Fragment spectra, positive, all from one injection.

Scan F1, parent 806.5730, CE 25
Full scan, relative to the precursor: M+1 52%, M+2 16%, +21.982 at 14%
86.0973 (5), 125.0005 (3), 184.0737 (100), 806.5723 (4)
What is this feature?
Ion formula C46H81NO8P+; adduct and structure open. Class: Glycerophospholipids. Confidence 1.00. RT = 519 s.
Peaks:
- 86.0973 C5H12N+
- 184.0737 C9H12O4+•
- 806.5723 C46H81NO8P+ (precursor)

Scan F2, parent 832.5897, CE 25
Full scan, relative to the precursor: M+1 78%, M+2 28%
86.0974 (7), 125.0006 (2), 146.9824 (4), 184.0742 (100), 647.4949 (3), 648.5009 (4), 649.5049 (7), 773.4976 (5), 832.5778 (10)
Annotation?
Likely formula C48H82NO8P ([M+H]+, ion C48H83NO8P+). Class: Glycerophospholipids. Confidence 0.97. RT = 521 s.
Peaks:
- 86.0974 C5H12N+
- 184.0742 C5H15NO4P+
- 649.5049 C46H65O2+

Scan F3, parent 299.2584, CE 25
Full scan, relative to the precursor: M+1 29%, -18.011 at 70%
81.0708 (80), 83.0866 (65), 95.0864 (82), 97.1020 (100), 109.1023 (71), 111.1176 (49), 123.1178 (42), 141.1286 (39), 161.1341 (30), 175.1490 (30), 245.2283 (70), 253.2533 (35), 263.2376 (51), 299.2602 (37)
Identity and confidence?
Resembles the [M+H]+ spectrum of FA 18:2 (m/z 281.2475); the precursor differs by +H2O. That gives C18H35O3+. Probably water added: a hydrated form, or a less dehydrated ion of the same compound; the site is not known. The formula is firmer than the structure. RT = 521 s.
Peaks:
- 81.0708 C6H9+
- 83.0866 C6H11+
- 95.0864 C7H11+
- 97.1020 C7H13+
- 109.1023 C8H13+
- 111.1176 C8H15+
- 123.1178 C9H15+
- 141.1286 C9H17O+
- 161.1341 C12H17+
- 245.2283 C18H29+ (loss of 3 H2O)
- 299.2602 C18H35O3+ (precursor)

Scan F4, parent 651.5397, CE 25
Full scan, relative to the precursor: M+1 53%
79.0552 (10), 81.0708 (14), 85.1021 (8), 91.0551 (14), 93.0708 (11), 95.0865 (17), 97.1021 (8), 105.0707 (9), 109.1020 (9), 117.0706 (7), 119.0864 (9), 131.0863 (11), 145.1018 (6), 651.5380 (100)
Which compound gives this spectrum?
Likely formula C43H72O5 ([M+H-H2O]+, ion C43H71O4+). Class: Glycerolipids. Confidence 0.93. RT = 524 s.
Peaks:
- 79.0552 C6H7+
- 81.0708 C6H9+
- 85.1021 C6H13+
- 91.0551 C7H7+
- 93.0708 C7H9+
- 95.0865 C7H11+
- 97.1021 C7H13+
- 105.0707 C8H9+
- 109.1020 C8H13+
- 117.0706 C9H9+
- 119.0864 C9H11+
- 131.0863 C10H11+
- 145.1018 C11H13+
- 651.5380 C43H71O4+ (precursor)

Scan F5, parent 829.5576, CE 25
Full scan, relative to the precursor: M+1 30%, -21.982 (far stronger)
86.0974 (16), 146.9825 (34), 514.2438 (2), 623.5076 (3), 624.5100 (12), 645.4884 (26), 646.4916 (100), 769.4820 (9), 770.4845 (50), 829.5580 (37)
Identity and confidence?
Unknown. RT = 524 s

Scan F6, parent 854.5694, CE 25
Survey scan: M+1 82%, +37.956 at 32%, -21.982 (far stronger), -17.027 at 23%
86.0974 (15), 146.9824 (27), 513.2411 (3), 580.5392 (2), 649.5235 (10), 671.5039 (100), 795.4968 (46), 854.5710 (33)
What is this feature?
Likely formula C48H82NO8P ([M+Na]+, ion C48H82NNaO8P+). Class: Glycerophospholipids. Confidence 0.92. RT = 525 s.
Peaks:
- 86.0974 C5H12N+
- 146.9824 C2H5NaO4P+
- 671.5039 C36H73NaO7P+
- 854.5710 C48H82NNaO8P+ (precursor)

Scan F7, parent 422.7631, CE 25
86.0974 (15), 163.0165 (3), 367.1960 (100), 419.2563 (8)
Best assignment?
No confident match or formula. RT = 525 s

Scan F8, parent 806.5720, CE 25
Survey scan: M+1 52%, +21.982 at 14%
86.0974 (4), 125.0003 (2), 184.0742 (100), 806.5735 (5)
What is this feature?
[M+H]+ of PC 38:6, C46H80NO8P. Confidence 0.97. RT = 525 s.
Peaks:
- 86.0974 C5H12N+
- 184.0742 C5H15NO4P+
- 806.5735 C46H81NO8P+ (precursor)

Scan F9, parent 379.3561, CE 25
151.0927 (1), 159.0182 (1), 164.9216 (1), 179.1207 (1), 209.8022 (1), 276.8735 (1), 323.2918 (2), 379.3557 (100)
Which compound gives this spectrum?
Unknown. RT = 526 s

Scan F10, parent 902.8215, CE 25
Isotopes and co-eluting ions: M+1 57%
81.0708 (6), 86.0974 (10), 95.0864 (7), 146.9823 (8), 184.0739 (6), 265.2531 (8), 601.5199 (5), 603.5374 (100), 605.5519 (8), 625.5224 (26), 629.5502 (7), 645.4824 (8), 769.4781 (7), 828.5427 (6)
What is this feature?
triacylglycerol; TG 54:3; C57H104O6; [M+NH4]+. RT = 527 s.
Peaks:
- 81.0708 C6H9+
- 95.0864 C7H11+

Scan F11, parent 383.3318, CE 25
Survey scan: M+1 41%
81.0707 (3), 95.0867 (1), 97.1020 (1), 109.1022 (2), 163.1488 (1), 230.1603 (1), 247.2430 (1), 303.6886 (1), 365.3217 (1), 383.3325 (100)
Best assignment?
Ion formula C27H43O+; adduct and structure open. Class: Steroids and steroid derivatives. Confidence 1.00. RT = 529 s.
Peaks:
- 81.0707 C6H9+
- 95.0867 C7H11+
- 97.1020 C7H13+
- 109.1022 C8H13+
- 163.1488 C12H19+
- 383.3325 C27H43O+ (precursor)
Ranked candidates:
- 3,5-cholestadien-7-one, CC(C)CCCC(C)C1CCC2C3C(=O)C=C4C=CCCC4(C)C3CCC12C as [M+H]+ 48%
- CC(C)CCCC(C)C1CCC2C3=CC=C4CC(=O)CCC4(C)C3CCC21C as [M+H]+ 14%
- 7-Oxocholesterol, CC(C)CCCC(C)C1CCC2C3C(=O)C=C4CC(O)CCC4(C)C3CCC12C as [M+H-H2O]+ 7%
- CC(C)CCCC(C)C1CCC2C3C(C=O)=C4C=CCCC4(C)C3CCC12C as [M+H]+ 4%
- other 27%

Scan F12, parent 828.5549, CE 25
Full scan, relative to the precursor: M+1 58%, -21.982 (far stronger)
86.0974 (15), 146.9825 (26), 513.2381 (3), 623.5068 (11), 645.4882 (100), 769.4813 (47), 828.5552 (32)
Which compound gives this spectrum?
Likely formula C46H80NO8P ([M+Na]+, ion C46H80NNaO8P+). Class: Glycerophospholipids. Confidence 0.96. RT = 531 s.
Peaks:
- 86.0974 C5H12N+
- 146.9825 C2H5NaO4P+
- 645.4882 C34H71NaO7P+
- 828.5552 C46H80NNaO8P+ (precursor)

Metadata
Organism or sample type: Mus musculus
MS platform: Thermo Q Exactive Plus Orbitrap
Genotype: LBP overexpression knock-in (LBP KI/KI)
Material: liver
Method: positive mode, reversed phase C18
Time: 16 weeks
Treatment: normal diet
Project: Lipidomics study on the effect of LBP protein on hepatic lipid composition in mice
